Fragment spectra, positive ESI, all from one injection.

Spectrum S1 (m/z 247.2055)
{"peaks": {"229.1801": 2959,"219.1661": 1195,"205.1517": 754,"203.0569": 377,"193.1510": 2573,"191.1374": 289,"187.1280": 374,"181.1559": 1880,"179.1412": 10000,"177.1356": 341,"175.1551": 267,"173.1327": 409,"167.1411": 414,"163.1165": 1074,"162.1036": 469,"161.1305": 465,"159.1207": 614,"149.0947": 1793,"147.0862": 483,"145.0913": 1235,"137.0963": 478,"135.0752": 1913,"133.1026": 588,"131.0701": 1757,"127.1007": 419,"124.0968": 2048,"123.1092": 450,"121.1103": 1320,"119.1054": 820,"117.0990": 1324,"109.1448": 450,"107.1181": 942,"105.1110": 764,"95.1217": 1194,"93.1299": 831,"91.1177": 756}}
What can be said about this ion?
No annotation. Elutes at 7.7 min.

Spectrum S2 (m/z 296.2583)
{"peaks": {"296.2584": [1726, "precursor"],"280.2354": 764,"279.2319": [4487, "C18H31O2+"],"261.2214": [1733, "C18H29O+"],"251.2370": [773, "C17H31O+"],"243.2107": [1039, "C18H27+"],"233.2263": [686, "C17H29+"],"181.1588": [1077, "C12H21O+"],"173.1325": 746,"165.1275": [970, "C11H17O+"],"163.1483": [1093, "C12H19+"],"161.1326": [1104, "C12H17+"],"153.1275": [907, "C10H17O+"],"149.1326": [1214, "C11H17+"],"147.1169": [4126, "C11H15+"],"137.1326": [1043, "C10H17+"],"135.1169": [2151, "C10H15+"],"133.1013": [903, "C10H13+"],"128.1434": 1198,"127.1118": [1650, "C8H15O+"],"123.1168": [2417, "C9H15+"],"121.1012": [2196, "C9H13+"],"119.0855": [1042, "C9H11+"],"111.0804": [942, "C7H11O+"],"109.1011": [5845, "C8H13+"],"107.0854": [1334, "C8H11+"],"99.0803": [3904, "C6H11O+"],"97.1011": [1000, "C7H13+"],"97.0647": [1137, "C6H9O+"],"95.0854": [10000, "C7H11+"],"93.0698": [1117, "C7H9+"],"83.0854": [1350, "C6H11+"],"81.0697": [6465, "C6H9+"],"71.0854": [3057, "C5H11+"],"69.0697": [930, "C5H9+"],"67.0541": [2426, "C5H7+"]}}
What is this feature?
Composition C18H34NO2+; not identified further. Estimated probability 1.00. Elutes at 8.0 min.

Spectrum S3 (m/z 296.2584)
{"peaks": {"296.2585": [663, "precursor"],"279.2318": [2827, "C18H31O2+"],"261.2213": [2159, "C18H29O+"],"251.2370": [1631, "C17H31O+"],"243.2108": [1207, "C18H27+"],"233.2263": [1475, "C17H29+"],"181.1587": [745, "C12H21O+"],"163.1483": [645, "C12H19+"],"163.1119": 738,"154.1308": 752,"153.1275": [10000, "C10H17O+"],"151.1482": [621, "C11H19+"],"149.1326": [1558, "C11H17+"],"149.0962": [743, "C10H13O+"],"145.1013": [618, "C11H13+"],"141.1275": [668, "C9H17O+"],"137.1326": [951, "C10H17+"],"135.1169": [5527, "C10H15+"],"135.0805": [1005, "C9H11O+"],"133.1012": [666, "C10H13+"],"131.0856": [741, "C10H11+"],"125.0961": [1080, "C8H13O+"],"123.1168": [1689, "C9H15+"],"121.1012": [3357, "C9H13+"],"111.0804": [861, "C7H11O+"],"109.1011": [4133, "C8H13+"],"107.0854": [3271, "C8H11+"],"97.1010": [1390, "C7H13+"],"97.0647": [1155, "C6H9O+"],"95.0854": [4661, "C7H11+"],"93.0697": [2622, "C7H9+"],"83.0853": [2717, "C6H11+"],"81.0697": [3894, "C6H9+"],"79.0541": [1022, "C6H7+"],"69.0697": [3325, "C5H9+"],"67.0540": [2107, "C5H7+"]}}
Identity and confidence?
Composition C18H34NO2+; not identified further. Estimated probability 0.98. Elutes at 8.1 min.

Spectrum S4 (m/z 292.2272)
{"peaks": {"276.2037": 1353,"275.2003": [10000, "C18H27O2+"],"274.2164": [1323, "C18H28NO+"],"257.1899": [1072, "C18H25O+"],"247.2056": [656, "C17H27O+"],"239.1794": [420, "C18H23+"],"233.1901": 213,"229.1950": 307,"194.1539": 382,"191.1066": 242,"179.1430": 296,"166.1226": [938, "C10H16NO+"],"163.1117": 352,"159.1168": [479, "C12H15+"],"156.1019": [1687, "C8H14NO2+"],"149.0961": [1720, "C10H13O+"],"145.1011": 221,"139.0753": [1061, "C8H11O2+"],"138.0913": 351}}
What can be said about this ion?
Composition C18H30NO2+; not identified further. Estimated probability 0.97. Elutes at 7.6 min.

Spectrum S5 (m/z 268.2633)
{"peaks": {"268.2635": [8979, "precursor"],"251.2370": [4163, "C17H31O+"],"233.2263": [6064, "C17H29+"],"177.1638": 1917,"170.1540": 986,"163.1482": 2737,"156.1383": [1332, "C9H18NO+"],"153.1275": [1293, "C10H17O+"],"149.1325": 4495,"142.1227": [1820, "C8H16NO+"],"139.1118": [2136, "C9H15O+"],"137.1325": [1321, "C10H17+"],"135.1169": [5444, "C10H15+"],"128.1070": [3503, "C7H14NO+"],"125.1325": [977, "C9H17+"],"125.0961": [2380, "C8H13O+"],"123.1168": [1968, "C9H15+"],"121.1011": [3967, "C9H13+"],"114.0913": [5229, "C6H12NO+"],"111.1167": [4473, "C8H15+"],"111.0803": [3264, "C7H11O+"],"109.1011": [3240, "C8H13+"],"107.0854": [2208, "C8H11+"],"100.0755": [3960, "C5H10NO+"],"97.1010": [10000, "C7H13+"],"97.0646": [2817, "C6H9O+"],"95.0854": [4832, "C7H11+"],"93.0697": [1660, "C7H9+"],"86.0598": [1677, "C4H8NO+"],"85.1010": [1749, "C6H13+"],"83.0853": [8110, "C6H11+"],"81.0697": [3511, "C6H9+"],"71.0853": [2341, "C5H11+"],"69.0697": [5273, "C5H9+"],"57.0697": [1592, "C4H9+"],"55.0540": [906, "C4H7+"]}}
Which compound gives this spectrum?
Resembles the [M+H]+ spectrum of FA 18:1 amide (m/z 282.2791); the precursor differs by -CH2. Formula C17H33NO, [M+H]+. Most simply one CH2 fewer (demethylated form or lower homolog), position undetermined. Elutes at 8.8 min.

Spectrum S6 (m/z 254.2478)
{"peaks": {"254.2478": [1936, "precursor"],"238.2245": 919,"237.2212": [7324, "C16H29O+"],"220.2140": 975,"219.2107": [10000, "C16H27+"],"198.1852": 379,"184.1696": [400, "C11H22NO+"],"181.1587": 232,"177.1638": 351,"170.1540": 395,"167.1431": 311,"163.1482": 1393,"156.1383": 388,"153.1274": 364,"149.1325": 1973,"142.1227": [529, "C8H16NO+"],"139.1117": [428, "C9H15O+"],"137.1324": [458, "C10H17+"],"135.1168": [1198, "C10H15+"]}}
Identity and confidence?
Composition C16H32NO+; not identified further. Class: Fatty Acyls. Estimated probability 1.00. Elutes at 8.6 min.

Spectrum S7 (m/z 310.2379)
{"peaks": {"293.2111": [6602, "C18H29O3+"],"275.2004": [10000, "C18H27O2+"],"265.2162": [1797, "C17H29O2+"],"257.1901": [1254, "C18H25O+"],"251.2002": [941, "C16H27O2+"],"247.2056": [6738, "C17H27O+"],"233.1899": [1009, "C16H25O+"],"229.1948": [1230, "C17H25+"],"223.1328": [1126, "C13H19O3+"],"183.1380": [1158, "C11H19O2+"],"181.1223": [1300, "C11H17O2+"],"179.1430": [2737, "C12H19O+"],"166.1226": [1057, "C10H16NO+"],"165.1274": [2644, "C11H17O+"],"163.1117": [2979, "C11H15O+"],"155.1065": [976, "C9H15O2+"],"149.0960": [4160, "C10H13O+"],"147.1168": [1849, "C11H15+"],"145.1013": [1037, "C11H13+"],"135.1167": [1235, "C10H15+"],"133.1012": [1302, "C10H13+"],"131.0854": [1182, "C10H11+"],"127.1117": [1671, "C8H15O+"],"123.1167": [1226, "C9H15+"],"121.1010": [1702, "C9H13+"],"119.0854": [1390, "C9H11+"],"113.0959": [2927, "C7H13O+"],"109.1010": [1864, "C8H13+"],"107.0853": [2134, "C8H11+"],"105.0696": [1191, "C8H9+"],"95.0853": [1877, "C7H11+"],"95.0489": [1129, "C6H7O+"],"93.0697": [1052, "C7H9+"],"85.1009": [2554, "C6H13+"],"81.0696": [2183, "C6H9+"],"57.0696": [1118, "C4H9+"]}}
Which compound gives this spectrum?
Composition C18H32NO3+; not identified further. Estimated probability 1.00. Elutes at 7.6 min.

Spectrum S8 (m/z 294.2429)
{"peaks": {"277.2161": [10000, "C18H29O2+"],"259.2054": [2927, "C18H27O+"],"249.2213": [3740, "C17H29O+"],"231.2106": [2112, "C17H27+"],"193.1586": [4121, "C13H21O+"],"179.1430": [2418, "C12H19O+"],"170.1175": [2173, "C9H16NO2+"],"165.1273": [2261, "C11H17O+"],"161.1324": [1825, "C12H17+"],"154.1227": [4045, "C9H16NO+"],"153.1274": [1471, "C10H17O+"],"151.1117": [4561, "C10H15O+"],"147.1169": [2373, "C11H15+"],"141.1273": [2625, "C9H17O+"],"139.1117": [7295, "C9H15O+"],"137.0961": [5151, "C9H13O+"],"135.1168": [3640, "C10H15+"],"133.1012": [2559, "C10H13+"],"125.0960": [1904, "C8H13O+"],"123.1167": [2318, "C9H15+"],"123.0804": [3281, "C8H11O+"],"121.1011": [3181, "C9H13+"],"119.0854": [3611, "C9H11+"],"109.1010": [3123, "C8H13+"],"107.0853": [3379, "C8H11+"],"105.0697": [1566, "C8H9+"],"97.1010": [1698, "C7H13+"],"95.0853": [3928, "C7H11+"],"95.0489": [1940, "C6H7O+"],"93.0697": [4219, "C7H9+"],"83.0853": [1466, "C6H11+"],"81.0696": [4280, "C6H9+"],"79.0540": [2034, "C6H7+"],"71.0853": [2502, "C5H11+"],"69.0696": [2800, "C5H9+"],"67.0540": [1606, "C5H7+"]}}
Best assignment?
Composition C18H32NO2+; not identified further. Estimated probability 0.97. Elutes at 7.9 min.

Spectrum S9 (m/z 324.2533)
{"peaks": {"324.2528": [10000, "precursor"],"307.2263": [9302, "C19H31O3+"],"306.2422": [1362, "C19H32NO2+"],"292.2266": [2637, "C18H30NO2+"],"275.2001": [5391, "C18H27O2+"],"274.2162": [779, "C18H28NO+"],"261.2206": [463, "C18H29O+"],"257.1896": [977, "C18H25O+"],"247.2053": [5239, "C17H27O+"],"229.1948": [1093, "C17H25+"],"215.1792": [539, "C16H23+"],"209.1532": [1483, "C13H21O2+"],"195.1377": [1934, "C12H19O2+"],"191.1063": 571,"181.1221": [469, "C11H17O2+"],"179.1428": [1958, "C12H19O+"],"177.1272": [598, "C12H17O+"],"163.1115": [898, "C11H15O+"],"156.1017": [876, "C8H14NO2+"],"149.0959": [2593, "C10H13O+"],"147.1168": [505, "C11H15+"],"145.1010": [693, "C11H13+"],"139.0752": [920, "C8H11O2+"],"135.1166": [657, "C10H15+"],"131.0854": [804, "C10H11+"],"127.1116": [1737, "C8H15O+"],"126.0912": [520, "C7H12NO+"],"121.1009": [867, "C9H13+"],"111.0802": [459, "C7H11O+"],"109.1009": [980, "C8H13+"],"107.0852": [722, "C8H11+"],"95.0852": [786, "C7H11+"],"93.0696": [576, "C7H9+"],"83.0852": [479, "C6H11+"],"81.0695": [724, "C6H9+"],"57.0699": [822, "C4H9+"]}}
Best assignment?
Composition C19H34NO3+; not identified further. Estimated probability 1.00. Elutes at 7.6 min.

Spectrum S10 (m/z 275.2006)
{"peaks": {"275.2003": [9502, "precursor"],"257.1898": [769, "C18H25O+"],"248.2089": 518,"247.2055": [4187, "C17H27O+"],"232.1776": 384,"231.1742": [3291, "C16H23O+"],"229.1950": [418, "C17H25+"],"205.1587": [524, "C14H21O+"],"180.1463": 792,"179.1430": [10000, "C12H19O+"],"177.1274": [859, "C12H17O+"],"163.1117": [492, "C11H15O+"],"159.1168": 392,"149.0961": [1033, "C10H13O+"],"145.1012": [504, "C11H13+"],"135.1168": 338,"133.1011": [412, "C10H13+"],"133.0647": [870, "C9H9O+"],"131.0855": [776, "C10H11+"],"127.1117": [903, "C8H15O+"],"121.1011": 359,"121.0647": [414, "C8H9O+"],"119.0854": [445, "C9H11+"],"117.0697": 357,"109.1010": [653, "C8H13+"],"107.0854": 289,"107.0490": [689, "C7H7O+"],"105.0697": 352,"95.0853": [731, "C7H11+"],"95.0489": [887, "C6H7O+"],"93.0697": [482, "C7H9+"],"91.0540": 345,"81.0696": [836, "C6H9+"],"79.0540": 289,"67.0540": [403, "C5H7+"],"57.0696": [884, "C4H9+"]}}
What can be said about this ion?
Composition C18H27O2+; not identified further. Estimated probability 0.99. Possibly an in-source product of S4. Elutes at 7.6 min.

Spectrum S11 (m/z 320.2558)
{"peaks": {"311.3156": 638,"303.2313": 2087,"303.1582": 731,"260.9041": 604,"236.1618": [720, "C12H23NNaO2+"],"223.1496": 1142,"222.1462": [10000, "C11H21NNaO2+"],"219.2473": 773,"210.7868": 598,"209.1447": 693,"206.1514": [668, "C11H21NNaO+"],"199.9622": 612,"194.1150": [2834, "C9H17NNaO2+"],"192.7670": 634,"103.1002": 611}}
Identity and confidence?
Composition C18H35NNaO2+; not identified further. Class: Fatty Acyls. This ion alone may not settle the call. Estimated probability 0.98. Elutes at 8.3 min.

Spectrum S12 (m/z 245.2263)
{"peaks": {"245.2262": [884, "precursor"],"217.1949": [1238, "C16H25+"],"203.1794": [1759, "C15H23+"],"189.1637": [4585, "C14H21+"],"177.1638": [885, "C13H21+"],"175.1481": [8154, "C13H19+"],"163.1481": [3801, "C12H19+"],"161.1325": [10000, "C12H17+"],"151.1482": 371,"149.1324": [2617, "C11H17+"],"147.1168": [7100, "C11H15+"],"137.1324": [518, "C10H17+"],"135.1168": [1569, "C10H15+"],"133.1011": [3713, "C10H13+"],"119.0854": 303,"107.0853": 273,"105.0697": [550, "C8H9+"],"93.0695": 240,"91.0540": [649, "C7H7+"],"81.0695": 210}}
Best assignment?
Composition C18H29+; not identified further. May be an in-source fragment. Estimated probability 1.00. Elutes at 7.9 min.

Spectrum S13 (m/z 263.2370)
{"peaks": {"263.2369": [10000, "precursor"],"246.2298": 421,"245.2264": [4143, "C18H29+"],"189.1639": [526, "C14H21+"],"175.1482": [931, "C13H19+"],"165.1639": [542, "C12H21+"],"163.1482": [903, "C12H19+"],"161.1326": [1270, "C12H17+"],"151.1482": [685, "C11H19+"],"151.1118": [369, "C10H15O+"],"149.1325": [1020, "C11H17+"],"147.1169": [1274, "C11H15+"],"137.1325": [1085, "C10H17+"],"137.0961": [450, "C9H13O+"],"135.1169": [1285, "C10H15+"],"133.1012": [1508, "C10H13+"],"123.1168": [2406, "C9H15+"],"121.1011": [1409, "C9H13+"],"119.0855": [869, "C9H11+"],"113.0960": [429, "C7H13O+"],"111.0803": [453, "C7H11O+"],"109.1011": [4333, "C8H13+"],"107.0854": [1031, "C8H11+"],"105.0698": [514, "C8H9+"],"99.0803": [563, "C6H11O+"],"97.1010": [484, "C7H13+"],"97.0646": [366, "C6H9O+"],"95.0854": [5244, "C7H11+"],"93.0697": [916, "C7H9+"],"91.0540": [366, "C7H7+"],"83.0853": [746, "C6H11+"],"81.0697": [3965, "C6H9+"],"79.0541": [463, "C6H7+"],"71.0853": [389, "C5H11+"],"69.0697": [523, "C5H9+"],"67.0540": [1689, "C5H7+"]}}
Identity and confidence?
Composition C18H31O+; not identified further. Estimated probability 1.00. Elutes at 7.8 min.

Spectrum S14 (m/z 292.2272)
{"peaks": {"292.2268": [5845, "precursor"],"276.2036": 1367,"275.2003": [10000, "C18H27O2+"],"257.1897": [2046, "C18H25O+"],"247.2054": [5527, "C17H27O+"],"233.1898": [1035, "C16H25O+"],"229.1948": [1577, "C17H25+"],"191.1065": [1095, "C12H15O2+"],"179.1429": [8823, "C12H19O+"],"177.1273": [3486, "C12H17O+"],"174.1124": 1581,"165.1272": [1079, "C11H17O+"],"163.1117": [4565, "C11H15O+"],"159.1168": [1276, "C12H15+"],"156.1018": [2849, "C8H14NO2+"],"149.0960": [8296, "C10H13O+"],"145.1011": [1838, "C11H13+"],"139.0753": [3096, "C8H11O2+"],"135.1168": [1246, "C10H15+"],"133.1011": [1060, "C10H13+"],"131.0854": [1641, "C10H11+"],"128.1068": [1260, "C7H14NO+"],"127.1116": [2407, "C8H15O+"],"126.0912": [1423, "C7H12NO+"],"121.1010": [1781, "C9H13+"],"119.0853": [1072, "C9H11+"],"111.0802": [1353, "C7H11O+"],"109.1009": [1956, "C8H13+"],"107.0853": [2499, "C8H11+"],"105.0696": [1173, "C8H9+"],"95.0852": [1139, "C7H11+"],"95.0489": [1932, "C6H7O+"],"93.0696": [1473, "C7H9+"],"83.0853": [1122, "C6H11+"],"81.0696": [1370, "C6H9+"],"57.0699": [1755, "C4H9+"]}}
What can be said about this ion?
Best ion formula, uncertain: C18H30NO2+. Estimated probability 0.81. Co-elutes with S9, which gives this ion as a fragment: possibly formed in the source. Elutes at 7.6 min.

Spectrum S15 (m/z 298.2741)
{"peaks": {"263.2370": [2869, "C18H31O+"],"253.2526": [3596, "C17H33O+"],"245.2264": [4177, "C18H29+"],"235.2420": [1881, "C17H31+"],"189.1639": 1337,"175.1482": 2240,"165.1275": 1718,"163.1482": [2061, "C12H19+"],"161.1326": [3032, "C12H17+"],"151.1481": [1296, "C11H19+"],"151.1118": [1853, "C10H15O+"],"149.1326": [1987, "C11H17+"],"147.1169": [2849, "C11H15+"],"141.1275": [10000, "C9H17O+"],"137.1325": [2214, "C10H17+"],"137.0962": [1316, "C9H13O+"],"135.1169": [2374, "C10H15+"],"133.1012": [3604, "C10H13+"],"127.1117": [3535, "C8H15O+"],"123.1168": [7583, "C9H15+"],"121.1012": [3391, "C9H13+"],"119.0855": [1949, "C9H11+"],"113.0960": [2040, "C7H13O+"],"111.1167": [4607, "C8H15+"],"109.1011": [7676, "C8H13+"],"107.0854": [3318, "C8H11+"],"97.1010": [9180, "C7H13+"],"95.0854": [8550, "C7H11+"],"93.0697": [1517, "C7H9+"],"85.1010": [1672, "C6H13+"],"83.0854": [8442, "C6H11+"],"81.0697": [8140, "C6H9+"],"71.0854": [4739, "C5H11+"],"69.0697": [6069, "C5H9+"],"67.0540": [2554, "C5H7+"],"57.0697": [3306, "C4H9+"]}}
Annotation?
Composition C18H36NO2+; not identified further. Class: Fatty Acyls. Estimated probability 1.00. Elutes at 8.2 min.

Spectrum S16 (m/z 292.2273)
{"peaks": {"292.2266": [4514, "precursor"],"276.2041": 1087,"275.2006": [10000, "C18H27O2+"],"257.1901": [2026, "C18H25O+"],"248.2090": 1084,"247.2057": [9639, "C17H27O+"],"233.1902": [1781, "C16H25O+"],"229.1952": [2200, "C17H25+"],"193.1588": [1722, "C13H21O+"],"191.1432": [1572, "C13H19O+"],"191.1068": [1146, "C12H15O2+"],"179.1432": [6851, "C12H19O+"],"177.1275": [3208, "C12H17O+"],"177.0912": [1100, "C11H13O2+"],"163.1119": [2686, "C11H15O+"],"159.1170": [1061, "C12H15+"],"156.1020": [1398, "C8H14NO2+"],"149.0962": [7373, "C10H13O+"],"145.1013": [1595, "C11H13+"],"142.0863": [1365, "C7H12NO2+"],"139.0754": [1887, "C8H11O2+"],"135.1169": [1054, "C10H15+"],"135.0805": [2549, "C9H11O+"],"131.0856": [1675, "C10H11+"],"127.1118": [1693, "C8H15O+"],"125.0597": [1797, "C7H9O2+"],"121.1012": [1506, "C9H13+"],"109.1011": [1295, "C8H13+"],"107.0854": [2212, "C8H11+"],"105.0698": [972, "C8H9+"],"95.0854": [1210, "C7H11+"],"95.0490": [2084, "C6H7O+"],"93.0697": [1602, "C7H9+"],"81.0697": [1552, "C6H9+"],"69.0697": [1018, "C5H9+"],"57.0697": [1393, "C4H9+"]}}
Which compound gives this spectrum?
Best ion formula, uncertain: C18H30NO2+. Estimated probability 0.81. Elutes at 7.7 min.

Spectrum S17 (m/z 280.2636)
{"peaks": {"280.2635": [303, "precursor"],"266.9991": 359,"265.0197": 499,"264.2404": 2026,"263.2369": [10000, "C18H31O+"],"262.2530": 338,"246.2298": 1331,"245.2264": [8398, "C18H29+"],"221.2264": [651, "C16H29+"],"203.1794": 249,"198.1854": 226,"189.1638": 698,"184.1695": [404, "C11H22NO+"],"179.1794": 382,"175.1482": 800,"170.1540": 339,"167.1431": 226,"165.1639": [404, "C12H21+"],"165.1276": 215,"163.1482": [759, "C12H19+"],"161.1326": 830,"156.1384": 300,"153.1275": 218,"151.1482": 260,"149.1325": [977, "C11H17+"],"147.1169": [616, "C11H15+"],"142.1227": 305,"137.1325": 224,"135.1168": [539, "C10H15+"],"133.1011": 316}}
Which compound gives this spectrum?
Composition C18H34NO+; not identified further. Estimated probability 1.00. Elutes at 7.9 min.

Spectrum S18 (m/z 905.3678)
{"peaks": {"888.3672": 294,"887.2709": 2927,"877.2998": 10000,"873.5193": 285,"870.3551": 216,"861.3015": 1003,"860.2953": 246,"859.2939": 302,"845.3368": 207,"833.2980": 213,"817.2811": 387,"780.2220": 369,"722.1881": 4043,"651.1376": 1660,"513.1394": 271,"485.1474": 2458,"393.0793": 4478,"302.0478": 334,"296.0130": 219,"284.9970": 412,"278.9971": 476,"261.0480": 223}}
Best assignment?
Unassigned. Elutes at 7.8 min.

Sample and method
Species: Cyanobacteria
MS platform: LTQ Orbitrap Elite
Preparation in this study: LTQ Orbitrap Elite, high-resolution Orbitrap readout; targeted and DDA MS2 and MS3 with HCD and CID fragmentation.
Method: MS2 CID and HCD
Run type: standard
Material: toronamide
Dataset: Toronamide high-resolution MS2 and MS3
Keywords: Toronamide, MS3, Fragmentation Trees
